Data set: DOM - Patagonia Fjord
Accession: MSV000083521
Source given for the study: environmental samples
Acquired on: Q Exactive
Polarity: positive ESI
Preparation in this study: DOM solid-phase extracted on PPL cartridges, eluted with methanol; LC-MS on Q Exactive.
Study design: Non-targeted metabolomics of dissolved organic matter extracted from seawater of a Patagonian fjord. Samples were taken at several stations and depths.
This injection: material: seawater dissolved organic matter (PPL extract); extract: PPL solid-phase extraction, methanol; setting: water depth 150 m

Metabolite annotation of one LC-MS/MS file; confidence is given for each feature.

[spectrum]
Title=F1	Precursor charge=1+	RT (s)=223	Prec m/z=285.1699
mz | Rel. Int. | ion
93.0699 | 15 | C7H9+
95.0856 | 14 | C7H11+
99.0441 | 30 | C5H7O2+
101.0598 | 18 | C5H9O2+
107.0855 | 13 | C8H11+
109.0649 | 16 | C7H9O+
111.0805 | 21 | C7H11O+
119.0856 | 12 | C9H11+
121.1012 | 24 | 
123.0804 | 32 | 
125.0597 | 22 | 
135.0804 | 12 | 
139.0753 | 14 | C8H11O2+
141.0909 | 14 | C8H13O2+
145.1012 | 13 | 
149.0962 | 25 | 
163.1118 | 14 | C11H15O+
165.0910 | 12 | 
167.1067 | 27 | C10H15O2+
171.1169 | 14 | C13H15+
189.1274 | 31 | C13H17O+
191.1067 | 40 | C12H15O2+
207.1380 | 24 | C13H19O2+
209.1173 | 100 | C12H17O3+
213.1273 | 13 | C15H17O+
231.1381 | 30 | C15H19O2+
249.1487 | 75 | C15H21O3+
267.1589 | 22 | C15H23O4+
Result: Composition C15H25O5+; not identified further.

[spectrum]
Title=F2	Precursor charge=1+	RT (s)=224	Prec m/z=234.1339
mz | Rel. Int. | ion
111.0804 | 16 | C7H11O+
121.0647 | 6 | 
125.0597 | 67 | 
129.0545 | 7 | C6H9O3+
139.0753 | 56 | C8H11O2+
149.0597 | 6 | C9H9O2+
157.0859 | 6 | C8H13O3+
167.0702 | 100 | C9H11O3+
171.1014 | 4 | C9H15O3+
185.0807 | 30 | C9H13O4+
199.0964 | 23 | C10H15O4+
Result: Composition C10H20NO5+; not identified further.

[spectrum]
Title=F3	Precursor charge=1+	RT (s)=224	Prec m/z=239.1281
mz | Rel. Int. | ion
93.0700 | 10 | C7H9+
95.0492 | 12 | C6H7O+
95.0856 | 9 | C7H11+
99.0441 | 26 | C5H7O2+
105.0699 | 9 | C8H9+
109.0648 | 20 | C7H9O+
111.0805 | 100 | C7H11O+
119.0855 | 10 | C9H11+
121.0648 | 10 | 
123.0804 | 14 | 
125.0597 | 8 | 
133.1011 | 16 | 
135.0804 | 12 | 
143.0856 | 8 | C11H11+
147.0804 | 8 | C10H11O+
161.0961 | 25 | C11H13O+
163.0753 | 8 | C10H11O2+
163.1118 | 9 | C11H15O+
165.0911 | 8 | 
175.1117 | 14 | C12H15O+
179.0698 | 10 | C10H11O3+
179.1065 | 16 | C11H15O2+
193.1219 | 9 | C12H17O2+
203.1066 | 23 | C13H15O2+
207.1010 | 8 | C12H15O3+
221.1169 | 20 | C13H17O3+
221.1521 | 16 | 
239.1273 | 28 | C13H19O4+ precursor
Result: Likely formula C13H18O4 ([M+H]+, ion C13H19O4+).
